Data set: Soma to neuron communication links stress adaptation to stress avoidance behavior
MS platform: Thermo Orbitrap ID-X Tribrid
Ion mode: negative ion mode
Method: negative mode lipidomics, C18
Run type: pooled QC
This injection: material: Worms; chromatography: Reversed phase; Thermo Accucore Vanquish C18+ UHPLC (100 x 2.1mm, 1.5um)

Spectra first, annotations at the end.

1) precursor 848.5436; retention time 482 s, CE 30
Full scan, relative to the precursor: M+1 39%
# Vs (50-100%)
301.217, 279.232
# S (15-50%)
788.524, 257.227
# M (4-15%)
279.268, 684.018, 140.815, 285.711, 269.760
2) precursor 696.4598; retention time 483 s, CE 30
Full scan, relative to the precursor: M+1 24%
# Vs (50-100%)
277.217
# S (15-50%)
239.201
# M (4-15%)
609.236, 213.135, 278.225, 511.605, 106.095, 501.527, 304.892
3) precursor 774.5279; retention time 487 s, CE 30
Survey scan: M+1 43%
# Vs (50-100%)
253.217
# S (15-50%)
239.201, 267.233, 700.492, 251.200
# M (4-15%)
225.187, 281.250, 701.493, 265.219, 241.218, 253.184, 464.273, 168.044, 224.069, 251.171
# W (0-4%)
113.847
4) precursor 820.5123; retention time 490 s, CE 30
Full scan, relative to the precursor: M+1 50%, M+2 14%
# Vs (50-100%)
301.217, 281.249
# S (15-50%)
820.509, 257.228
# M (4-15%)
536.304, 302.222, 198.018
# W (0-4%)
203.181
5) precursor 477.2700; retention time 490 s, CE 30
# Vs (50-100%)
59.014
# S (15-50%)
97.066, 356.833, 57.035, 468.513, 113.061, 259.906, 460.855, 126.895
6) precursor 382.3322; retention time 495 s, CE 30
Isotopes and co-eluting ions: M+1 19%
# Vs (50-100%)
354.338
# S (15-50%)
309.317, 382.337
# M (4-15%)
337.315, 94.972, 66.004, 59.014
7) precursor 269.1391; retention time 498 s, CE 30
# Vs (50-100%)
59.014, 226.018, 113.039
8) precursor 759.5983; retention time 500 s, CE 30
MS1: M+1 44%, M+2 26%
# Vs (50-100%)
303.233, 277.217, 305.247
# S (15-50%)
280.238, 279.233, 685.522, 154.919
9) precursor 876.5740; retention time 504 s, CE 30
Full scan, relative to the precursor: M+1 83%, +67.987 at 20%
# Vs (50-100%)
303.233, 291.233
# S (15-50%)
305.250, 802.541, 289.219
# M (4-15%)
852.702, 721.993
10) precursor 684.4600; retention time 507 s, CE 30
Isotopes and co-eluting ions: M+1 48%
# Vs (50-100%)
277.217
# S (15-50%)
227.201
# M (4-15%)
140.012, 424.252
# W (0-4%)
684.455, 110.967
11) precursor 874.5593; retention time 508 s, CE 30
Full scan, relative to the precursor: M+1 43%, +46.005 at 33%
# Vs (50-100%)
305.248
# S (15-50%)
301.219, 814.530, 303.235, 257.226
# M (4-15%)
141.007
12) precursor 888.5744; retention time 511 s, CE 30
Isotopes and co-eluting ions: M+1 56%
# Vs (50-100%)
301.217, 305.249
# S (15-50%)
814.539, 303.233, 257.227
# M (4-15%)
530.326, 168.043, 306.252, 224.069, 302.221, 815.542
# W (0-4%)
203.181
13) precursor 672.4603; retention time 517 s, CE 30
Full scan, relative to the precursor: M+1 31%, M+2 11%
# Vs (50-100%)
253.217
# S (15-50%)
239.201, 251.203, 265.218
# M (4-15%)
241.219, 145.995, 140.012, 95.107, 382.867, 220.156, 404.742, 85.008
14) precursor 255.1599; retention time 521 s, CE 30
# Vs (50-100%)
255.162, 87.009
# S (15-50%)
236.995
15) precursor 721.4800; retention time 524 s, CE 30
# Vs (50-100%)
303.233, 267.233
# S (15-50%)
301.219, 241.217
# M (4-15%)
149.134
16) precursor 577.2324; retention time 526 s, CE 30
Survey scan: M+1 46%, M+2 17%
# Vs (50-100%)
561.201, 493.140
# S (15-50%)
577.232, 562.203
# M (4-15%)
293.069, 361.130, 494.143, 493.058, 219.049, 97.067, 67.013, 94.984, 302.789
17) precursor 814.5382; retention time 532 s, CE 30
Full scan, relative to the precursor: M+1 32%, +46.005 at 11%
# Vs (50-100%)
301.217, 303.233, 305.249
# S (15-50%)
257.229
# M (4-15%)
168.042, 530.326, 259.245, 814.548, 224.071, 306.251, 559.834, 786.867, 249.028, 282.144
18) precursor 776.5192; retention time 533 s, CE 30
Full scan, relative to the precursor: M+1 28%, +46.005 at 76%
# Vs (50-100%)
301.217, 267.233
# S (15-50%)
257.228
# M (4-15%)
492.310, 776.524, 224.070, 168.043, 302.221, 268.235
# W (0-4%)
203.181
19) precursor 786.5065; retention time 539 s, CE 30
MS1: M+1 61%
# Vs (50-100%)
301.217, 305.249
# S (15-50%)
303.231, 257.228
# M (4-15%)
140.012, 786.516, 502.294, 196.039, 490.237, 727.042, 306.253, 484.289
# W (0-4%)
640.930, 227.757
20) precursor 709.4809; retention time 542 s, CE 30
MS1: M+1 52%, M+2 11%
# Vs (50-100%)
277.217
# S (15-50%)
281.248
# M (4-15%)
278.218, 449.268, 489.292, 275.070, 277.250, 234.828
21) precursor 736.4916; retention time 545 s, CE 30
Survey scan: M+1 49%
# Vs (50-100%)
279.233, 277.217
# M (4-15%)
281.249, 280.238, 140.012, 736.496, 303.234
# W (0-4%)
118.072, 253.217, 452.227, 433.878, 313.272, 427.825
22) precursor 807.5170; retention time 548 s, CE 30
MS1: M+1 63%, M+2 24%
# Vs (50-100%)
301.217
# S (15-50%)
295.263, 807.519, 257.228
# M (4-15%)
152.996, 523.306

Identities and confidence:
1 (848.5436): Head-group and chain ions give phosphatidylcholine: PC 18:2_20:5, C46H78NO8P, [M+HCOO]-.
2 (696.4598): Ion formula probably C38H67NO8P-.
3 (774.5279): Level 3: PC 15:1_16:1 | C39H74NO8P | [M+CH3COO]-.
4 (820.5123): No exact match. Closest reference: PE 38:6 ([M-H]- 762.5079), shifted by +58.0055 (+C2H2O2). Likely C45H76NO10P, observed as [M-H]-.
5 (477.2700): Composition C23H41O10-; not identified further. Another ion of the same compound would help confirm this.
6 (382.3322): Assigned ions: 354.338 C22H44NO2-, 309.317 C21H41O-, 59.014 C2H3O2-. Likely formula C23H45NO3 ([M-H]-, ion C23H44NO3-). (p = 0.73)
7 (269.1391): Composition C14H21O5-; not identified further.
8 (759.5983): No annotation.
9 (876.5740): phosphatidylcholine; PC 19:3_20:4; C47H80NO8P; [M+CH3COO]-.
10 (684.4600): Fragments are those of a phosphatidylethanolamine. Mass fits PE 14:0_18:3, C37H68NO8P, as [M-H]-. Double-bond positions are not determined.
11 (874.5593): Likely formula C48H80NO8P ([M+HCOO]-, ion C49H81NO10P-). Likely class: Glycerophospholipids. (p = 1.00)
12 (888.5744): Fragments: 814.539 C47H77NO8P-, 530.326 C27H49NO7P-, 305.249 C20H33O2-, 303.233 C20H31O2-, 301.217 C20H29O2-, 257.227 C19H29-. phosphatidylcholine; PC 20:3_20:5; C48H80NO8P; [M+CH3COO]-.
13 (672.4603): Level 3: PE 15:1_16:1 | C36H68NO8P | [M-H]-.
14 (255.1599): Composition C14H23O4-; not identified further. Another ion of the same compound would help confirm this. (p = 0.97)
15 (721.4800): Likely formula C41H71O8P ([M-H]-, ion C41H70O8P-). Likely class: Glycerophospholipids.
Chance of each structure for C41H71O8P [M-H]-: CCC=CCC=CCC=CCC=CCCCCCCC(=O)OC(COC(=O)CCCCCCCC=CCCCCCCC)COP(=O)(O)OC: 0.46; CCC=CCC=CCC=CCC=CCCCCC(=O)OC(COC(=O)CCCCCCCC=CCCCCCCCC)COP(=O)(O)OCC: 0.03; not listed: 0.51
16 (577.2324): Fragments: 561.201 C25H28F3N8O2S-, 493.140 C20H20F3N8O2S-, 361.130 C18H19F2N4S-. Formula only (level 4): ion C26H32F3N8O2S-; adduct uncertain.
17 (814.5382): Assigned ions: 303.233 C20H31O2-, 301.217 C20H29O2-. Likely formula C47H78NO8P ([M-H]-, ion C47H77NO8P-). Likely class: Glycerophospholipids. (p = 0.99).
Chance of each structure for C47H78NO8P [M-H]-: CCC=CCC=CCC=CCC=CCC=CCCCC(=O)OC(COC(=O)CCCCCCC=CCC=CCC=CCCCCC)COP(=O)(O)OCCN(C)C: 0.44; not listed: 0.56
18 (776.5192): Likely formula C44H76NO8P ([M-H]-, ion C44H75NO8P-).
Chance of each structure for C44H76NO8P [M-H]-: CCC=CCC=CCC=CCC=CCC=CCCCC(=O)OC(COC(=O)CCCCCCCC=CCCCCCCC)COP(=O)(O)OCCN(C)C (in silico): 0.13; CCC=CCC=CCC=CCC=CCC=CCCCC(=O)OCC(COP(=O)(O)OCCN(C)C)OC(=O)CCCCCCCC=CCCCCCCC (in silico): 0.03; not listed: 0.84
19 (786.5065): Main product ions: 305.249 C20H33O2-, 301.217 C20H29O2-. [M-H]- of PE 20:3_20:5, C45H74NO8P (rule-based lipid annotation).
20 (709.4809): Likely formula C40H71O8P ([M-H]-, ion C40H70O8P-).
Chance of each structure for C40H71O8P [M-H]-: CCC=CCC=CCC=CCCCCCCCC(=O)OC(COC(=O)CCCCCCCC=CCCCCCCCC)COP(=O)(O)OC: 0.48; not listed: 0.52
21 (736.4916): Peaks explained: 279.233 C18H31O2-, 277.217 C18H29O2-. phosphatidylethanolamine; PE 18:2_18:3; C41H72NO8P; [M-H]-.
22 (807.5170): Lipid: PG 19:1_20:5 (C45H77O10P, [M-H]-).
